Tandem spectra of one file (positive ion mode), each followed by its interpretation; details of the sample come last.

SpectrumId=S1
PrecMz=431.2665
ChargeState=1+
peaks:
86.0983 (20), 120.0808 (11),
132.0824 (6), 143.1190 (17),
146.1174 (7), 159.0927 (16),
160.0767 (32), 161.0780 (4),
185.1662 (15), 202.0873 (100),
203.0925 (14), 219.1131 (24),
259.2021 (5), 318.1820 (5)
Ion C23H35N4O4+, likely [M+H]+ of C23H34N4O4; structure open. Likely class: Carboxylic acids and derivatives. Estimated probability 0.93. Retention 278 s.
Peaks: 143.1190 C7H15N2O+; 146.1174 C7H16NO2+; 159.0927 C10H11N2+; 160.0767 C10H10NO+; 185.1662 C10H21N2O+; 202.0873 C12H12NO2+; 219.1131 C12H15N2O2+; 259.2021 C13H27N2O3+; 318.1820 C17H24N3O3+
Candidates for C23H34N4O4 [M+H]+, with the chance of each: COC(=O)C(Cc1c[nH]c2ccccc12)NC(=O)C(CC(C)C)NC(=O)C(N)C(C)C, p=0.23; COC(=O)C(Cc1c[nH]c2ccccc12)NC(=O)C(NC(=O)C(N)CC(C)C)C(C)C (in silico), p=0.09; not listed, p=0.68

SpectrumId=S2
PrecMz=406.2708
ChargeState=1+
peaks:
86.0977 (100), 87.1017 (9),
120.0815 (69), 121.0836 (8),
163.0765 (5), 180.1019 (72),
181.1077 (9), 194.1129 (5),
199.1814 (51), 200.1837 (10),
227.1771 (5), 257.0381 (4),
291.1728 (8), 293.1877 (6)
Ion C22H36N3O4+, likely [M+H]+ of C22H35N3O4; structure open. Likely class: Polypeptides. Estimated probability 0.97. Retention 280 s.
Peaks: 86.0977 C5H12N+; 163.0765 C10H11O2+; 180.1019 C10H14NO2+; 199.1814 C11H23N2O+; 227.1771 C12H23N2O2+; 291.1728 C16H23N2O3+; 293.1877 C16H25N2O3+
Candidates for C22H35N3O4 [M+H]+, with the chance of each: COC(=O)C(Cc1ccccc1)NC(=O)C(CC(C)C)NC(=O)C(N)CC(C)C (in silico), p=0.19; not listed, p=0.81

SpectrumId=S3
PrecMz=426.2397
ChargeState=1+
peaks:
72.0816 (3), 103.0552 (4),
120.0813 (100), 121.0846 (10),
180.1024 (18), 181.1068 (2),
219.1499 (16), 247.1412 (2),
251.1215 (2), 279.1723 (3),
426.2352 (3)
Ion C24H32N3O4+, likely [M+H]+ of C24H31N3O4; structure open. Estimated probability 0.98. Retention 282 s.
Peaks: 180.1024 C10H14NO2+; 219.1499 C13H19N2O+
Candidates for C24H31N3O4 [M+H]+, with the chance of each: COC(=O)C(Cc1ccccc1)NC(=O)C(NC(=O)C(N)Cc1ccccc1)C(C)C (in silico), p=0.15; not listed, p=0.85

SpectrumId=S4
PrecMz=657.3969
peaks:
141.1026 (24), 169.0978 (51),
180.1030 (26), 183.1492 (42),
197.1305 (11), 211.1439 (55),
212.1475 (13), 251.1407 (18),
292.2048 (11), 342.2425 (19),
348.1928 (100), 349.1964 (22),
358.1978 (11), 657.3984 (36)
No annotation. Retention 283 s.

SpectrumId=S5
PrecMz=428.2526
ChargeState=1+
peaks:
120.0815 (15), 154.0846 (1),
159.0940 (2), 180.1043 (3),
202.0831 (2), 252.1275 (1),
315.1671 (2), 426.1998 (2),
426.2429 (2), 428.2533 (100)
Ion C22H35N3NaO4+, likely [M+Na]+ of C22H35N3O4; structure open. Another ion of the same compound would help confirm this. Estimated probability 0.93. Retention 284 s.
Peaks: 154.0846 C6H13NNaO2+; 202.0831 C7H12N3O4+; 428.2533 C22H35N3NaO4+ (precursor)

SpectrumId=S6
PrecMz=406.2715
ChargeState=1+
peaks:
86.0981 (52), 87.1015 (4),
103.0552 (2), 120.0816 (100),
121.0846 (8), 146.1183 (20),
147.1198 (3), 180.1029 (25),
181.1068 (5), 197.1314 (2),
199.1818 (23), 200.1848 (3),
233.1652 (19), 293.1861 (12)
Ion C22H36N3O4+, likely [M+H]+ of C22H35N3O4; structure open. Likely class: Polypeptides. Estimated probability 0.97. Retention 286 s.
Peaks: 146.1183 C7H16NO2+; 180.1029 C10H14NO2+; 199.1818 C11H23N2O+; 233.1652 C14H21N2O+; 293.1861 C16H25N2O3+
Candidates for C22H35N3O4 [M+H]+, with the chance of each: COC(=O)C(Cc1ccccc1)NC(=O)C(CC(C)C)NC(=O)C(N)CC(C)C (in silico), p=0.19; not listed, p=0.81

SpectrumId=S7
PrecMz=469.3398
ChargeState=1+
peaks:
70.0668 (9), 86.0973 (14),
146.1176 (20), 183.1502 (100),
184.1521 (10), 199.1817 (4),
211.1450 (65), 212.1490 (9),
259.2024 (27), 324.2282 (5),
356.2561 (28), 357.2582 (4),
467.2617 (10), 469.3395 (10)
Ion C24H45N4O5+, likely [M+H]+ of C24H44N4O5; structure open. Estimated probability 0.97. Retention 287 s.
Peaks: 86.0973 C5H12N+; 146.1176 C7H16NO2+; 183.1502 C10H19N2O+; 211.1450 C11H19N2O2+; 259.2024 C13H27N2O3+; 324.2282 C17H30N3O3+; 356.2561 C18H34N3O4+; 469.3395 C24H45N4O5+ (precursor)
Candidates for C24H44N4O5 [M+H]+, with the chance of each: CCC(C)C(NC(=O)C(CC(C)C)NC(=O)C1CCCN1)C(=O)NC(CC(C)C)C(=O)OC, p=0.10; COC(=O)C(CC(C)C)NC(=O)C(CC(C)C)NC(=O)C1CCCN1C(=O)C(N)CC(C)C (in silico), p=0.09; not listed, p=0.81

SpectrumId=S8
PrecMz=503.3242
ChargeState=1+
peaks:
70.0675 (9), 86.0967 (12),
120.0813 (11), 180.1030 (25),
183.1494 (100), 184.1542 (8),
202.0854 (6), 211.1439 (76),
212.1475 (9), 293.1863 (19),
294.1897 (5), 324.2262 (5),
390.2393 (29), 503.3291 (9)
Ion C27H43N4O5+, likely [M+H]+ of C27H42N4O5; structure open. Likely class: Polypeptides. Estimated probability 0.97. Retention 291 s.
Peaks: 86.0967 C5H12N+; 180.1030 C10H14NO2+; 183.1494 C10H19N2O+; 211.1439 C11H19N2O2+; 293.1863 C16H25N2O3+; 390.2393 C21H32N3O4+; 503.3291 C27H43N4O5+ (precursor)
Candidates for C27H42N4O5 [M+H]+, with the chance of each: COC(=O)C(Cc1ccccc1)NC(=O)C(CC(C)C)NC(=O)C1CCCN1C(=O)C(N)CC(C)C (in silico), p=0.11; CCC(C)C(N)C(=O)N1CCCC1C(=O)NC(CC(C)C)C(=O)NC(Cc1ccccc1)C(=O)OC (in silico), p=0.03; not listed, p=0.86

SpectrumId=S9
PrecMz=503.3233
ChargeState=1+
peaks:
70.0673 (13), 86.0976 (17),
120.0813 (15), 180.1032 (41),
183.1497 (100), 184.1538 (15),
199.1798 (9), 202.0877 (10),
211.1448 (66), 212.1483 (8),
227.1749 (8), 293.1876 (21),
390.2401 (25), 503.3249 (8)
Ion C27H43N4O5+, likely [M+H]+ of C27H42N4O5; structure open. Estimated probability 0.96. Retention 294 s.
Peaks: 86.0976 C5H12N+; 180.1032 C10H14NO2+; 183.1497 C10H19N2O+; 202.0877 C12H12NO2+; 211.1448 C11H19N2O2+; 227.1749 C12H23N2O2+; 293.1876 C16H25N2O3+; 390.2401 C21H32N3O4+; 503.3249 C27H43N4O5+ (precursor)
Candidates for C27H42N4O5 [M+H]+, with the chance of each: COC(=O)C(Cc1ccccc1)NC(=O)C(CC(C)C)NC(=O)C1CCCN1C(=O)C(N)CC(C)C (in silico), p=0.11; CCC(C)C(N)C(=O)N1CCCC1C(=O)NC(CC(C)C)C(=O)NC(Cc1ccccc1)C(=O)OC (in silico), p=0.03; not listed, p=0.86

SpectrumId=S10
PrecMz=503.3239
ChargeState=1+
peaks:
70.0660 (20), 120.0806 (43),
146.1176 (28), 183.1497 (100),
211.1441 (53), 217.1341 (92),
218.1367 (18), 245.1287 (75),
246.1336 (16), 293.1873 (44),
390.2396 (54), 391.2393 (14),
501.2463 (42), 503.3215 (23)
Ion C27H43N4O5+, likely [M+H]+ of C27H42N4O5; structure open. Likely class: Polypeptides. Estimated probability 0.96. Retention 296 s.
Peaks: 70.0660 C4H8N+; 146.1176 C7H16NO2+; 183.1497 C10H19N2O+; 211.1441 C11H19N2O2+; 217.1341 C13H17N2O+; 245.1287 C14H17N2O2+; 293.1873 C16H25N2O3+; 390.2396 C21H32N3O4+; 391.2393 C25H31N2O2+; 503.3215 C27H43N4O5+ (precursor)

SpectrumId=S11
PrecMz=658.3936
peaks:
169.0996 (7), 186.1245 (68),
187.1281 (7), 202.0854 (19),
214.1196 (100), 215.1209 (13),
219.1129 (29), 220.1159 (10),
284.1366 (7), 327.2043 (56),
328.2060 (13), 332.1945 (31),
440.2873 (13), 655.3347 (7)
No annotation. Retention 298 s.

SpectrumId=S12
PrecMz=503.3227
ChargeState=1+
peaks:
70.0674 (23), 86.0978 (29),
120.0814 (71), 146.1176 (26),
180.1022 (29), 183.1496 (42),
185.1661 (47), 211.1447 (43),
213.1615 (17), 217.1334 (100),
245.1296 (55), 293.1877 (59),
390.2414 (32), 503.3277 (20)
Ion C27H43N4O5+, likely [M+H]+ of C27H42N4O5; structure open. Likely class: Polypeptides. Estimated probability 0.96. Retention 299 s.
Peaks: 146.1176 C7H16NO2+; 180.1022 C10H14NO2+; 183.1496 C10H19N2O+; 185.1661 C10H21N2O+; 211.1447 C11H19N2O2+; 213.1615 C11H21N2O2+; 217.1334 C13H17N2O+; 245.1296 C14H17N2O2+; 293.1877 C16H25N2O3+; 390.2414 C21H32N3O4+; 503.3277 C27H43N4O5+ (precursor)

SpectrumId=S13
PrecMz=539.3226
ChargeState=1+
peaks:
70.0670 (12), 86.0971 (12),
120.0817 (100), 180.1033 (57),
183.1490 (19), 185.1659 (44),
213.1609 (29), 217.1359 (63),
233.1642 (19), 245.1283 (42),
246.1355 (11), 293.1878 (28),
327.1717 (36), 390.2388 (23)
Ion C30H43N4O5+, likely [M+H]+ of C30H42N4O5; structure open. Estimated probability 0.94. Retention 307 s.
Peaks: 86.0971 C5H12N+; 180.1033 C10H14NO2+; 183.1490 C10H19N2O+; 185.1659 C10H21N2O+; 213.1609 C11H21N2O2+; 233.1642 C14H21N2O+; 245.1283 C14H17N2O2+; 246.1355 C11H20NO5+; 293.1878 C16H25N2O3+; 327.1717 C19H23N2O3+; 390.2388 C21H32N3O4+

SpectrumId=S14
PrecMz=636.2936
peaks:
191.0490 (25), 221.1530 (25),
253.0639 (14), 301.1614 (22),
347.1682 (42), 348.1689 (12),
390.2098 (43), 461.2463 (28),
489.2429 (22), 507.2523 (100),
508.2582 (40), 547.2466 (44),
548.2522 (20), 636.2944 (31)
Unassigned. Retention 319 s.

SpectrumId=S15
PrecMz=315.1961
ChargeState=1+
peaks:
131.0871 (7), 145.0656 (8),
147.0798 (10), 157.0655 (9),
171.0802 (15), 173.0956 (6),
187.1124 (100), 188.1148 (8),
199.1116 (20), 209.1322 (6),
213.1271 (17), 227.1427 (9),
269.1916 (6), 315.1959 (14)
1,4a-dimethyl-9-oxo-7-propan-2-yl-3,4,10,10a-tetrahydro-2H-phenanthrene-1-carboxylic acid, C20H26O3, [M+H]+, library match (level 2). SMILES CC(C)c1ccc2c(c1)C(=O)CC1C(C)(C(=O)O)CCCC21C. Retention 407 s.
Peaks: 145.0656 C10H9O+; 157.0655 C11H9O+; 171.0802 C12H11O+; 187.1124 C13H15O+; 199.1116 C14H15O+; 209.1322 C16H17+; 213.1271 C15H17O+; 227.1427 C16H19O+ (C4H8O2 lost); 269.1916 C19H25O+ (CH2O2 lost); 315.1959 C20H27O3+ (precursor)

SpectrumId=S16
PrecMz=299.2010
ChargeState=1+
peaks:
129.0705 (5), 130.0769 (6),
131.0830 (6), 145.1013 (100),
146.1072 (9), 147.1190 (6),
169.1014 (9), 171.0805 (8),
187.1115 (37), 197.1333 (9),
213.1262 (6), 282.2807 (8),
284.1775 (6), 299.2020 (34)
The ion is C20H27O2+. Estimated probability 1.00. Retention 415 s.
Peaks: 129.0705 C10H9+; 145.1013 C11H13+; 169.1014 C13H13+; 171.0805 C12H11O+; 187.1115 C13H15O+; 197.1333 C15H17+; 299.2020 C20H27O2+ (precursor)
Candidates, with the chance of each: CC(C)(O)c1ccc2c(c1)CCC1C(C)(C(=O)O)CCCC21C as [M+H-H2O]+, p=0.30; C=C(C)c1ccc2c(c1)CCC1C(C)(C(=O)O)CCCC21C as [M+H]+, p=0.14; CC(C)c1ccc2c(c1)C(O)CC1C(C)(C(=O)O)CCCC21C as [M+H-H2O]+, p=0.05; C=CCc1ccc2c(c1)CCC1C(C)(C(=O)O)CCCC21C as [M+H]+, p=0.05; not listed, p=0.46

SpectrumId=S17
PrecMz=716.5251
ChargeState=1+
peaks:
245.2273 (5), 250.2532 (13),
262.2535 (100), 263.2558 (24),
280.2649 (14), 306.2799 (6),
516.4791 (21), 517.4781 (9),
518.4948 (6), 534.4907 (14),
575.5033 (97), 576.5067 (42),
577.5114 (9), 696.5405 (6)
Fragments are those of a phosphatidylethanolamine. Mass fits PE 34:2, C39H74NO8P, as [M+H]+. Sum composition; the individual chains are not resolved. Retention 598 s.
Peaks: 245.2273 C18H29+; 250.2532 C17H32N+; 262.2535 C18H32N+; 280.2649 C18H34NO+; 306.2799 C20H36NO+; 516.4791 C34H62NO2+; 518.4948 C34H64NO2+; 534.4907 C34H64NO3+; 575.5033 C37H67O4+

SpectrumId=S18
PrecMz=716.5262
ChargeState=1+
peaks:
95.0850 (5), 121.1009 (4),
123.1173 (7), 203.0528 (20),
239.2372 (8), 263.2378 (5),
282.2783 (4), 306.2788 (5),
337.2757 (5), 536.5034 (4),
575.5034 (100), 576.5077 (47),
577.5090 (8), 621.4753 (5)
PE 34:2, C39H74NO8P, [M+H]+; phosphatidylethanolamine by its class-specific fragments. Only the total of carbons and double bonds is known. Retention 610 s.
Peaks: 95.0850 C7H11+; 121.1009 C9H13+; 123.1173 C9H15+; 239.2372 C16H31O+; 263.2378 C18H31O+; 306.2788 C20H36NO+; 337.2757 C21H37O3+; 536.5034 C34H66NO3+; 575.5034 C37H67O4+

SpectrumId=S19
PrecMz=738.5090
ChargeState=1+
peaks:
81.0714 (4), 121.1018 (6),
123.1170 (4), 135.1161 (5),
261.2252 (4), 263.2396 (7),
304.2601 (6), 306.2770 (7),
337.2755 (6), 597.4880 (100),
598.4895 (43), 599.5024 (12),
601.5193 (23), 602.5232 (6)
PE 36:5, C41H72NO8P, [M+H]+; phosphatidylethanolamine by its class-specific fragments. Retention 611 s.
Peaks: 121.1018 C9H13+; 123.1170 C9H15+; 263.2396 C18H31O+; 337.2755 C21H37O3+; 599.5024 C39H67O4+; 601.5193 C39H69O4+

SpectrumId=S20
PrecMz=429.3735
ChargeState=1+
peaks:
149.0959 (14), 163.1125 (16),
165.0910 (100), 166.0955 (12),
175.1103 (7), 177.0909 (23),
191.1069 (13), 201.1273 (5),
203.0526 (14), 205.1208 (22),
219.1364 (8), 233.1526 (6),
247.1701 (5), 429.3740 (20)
The ion is C29H49O2+. Estimated probability 0.98. Retention 639 s.
Peaks: 149.0959 C10H13O+; 163.1125 C11H15O+; 165.0910 C10H13O2+; 177.0909 C11H13O2+; 191.1069 C12H15O2+; 201.1273 C14H17O+; 247.1701 C16H23O2+; 429.3740 C29H49O2+ (precursor)
Candidates for C29H48O2 [M+H]+, with the chance of each: Cc1c(C)c2c(c(C)c1O)CCC(C)(C=CCC(C)CCCC(C)CCCC(C)C)O2, p=0.26; not listed, p=0.74

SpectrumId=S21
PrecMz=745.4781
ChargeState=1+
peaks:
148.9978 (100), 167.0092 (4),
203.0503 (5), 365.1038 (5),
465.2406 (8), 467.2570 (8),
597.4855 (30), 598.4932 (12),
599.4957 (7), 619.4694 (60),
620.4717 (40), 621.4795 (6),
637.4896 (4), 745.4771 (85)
Ion C41H71NaO8P+, likely [M+Na]+ of C41H71O8P; structure open. Estimated probability 0.95. Retention 649 s.
Peaks: 148.9978 C2H7NaO4P+; 167.0092 C2H9NaO5P+; 745.4771 C41H71NaO8P+ (precursor)
Candidates for C41H71O8P [M+Na]+, with the chance of each: CCC=CCC=CCC=CCCCCCCCC(=O)OC(COC(=O)CCCCCCCC=CCC=CCCCCC)COP(=O)(O)OCC, p=0.30; not listed, p=0.70

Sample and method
Source given for the study: food metagenome
Mass spectrometer: maXis
This injection: method: C18 reverse phase UHPLC, ESI positive, Bruker maXis impact HD; food category: food_source_plant; extract: ethanol-water (19:1); setting: solid material, frozen; material: Kiwi_fruit_raw
Data set: GFOP - Food - Beverage - Data set 1
Keywords: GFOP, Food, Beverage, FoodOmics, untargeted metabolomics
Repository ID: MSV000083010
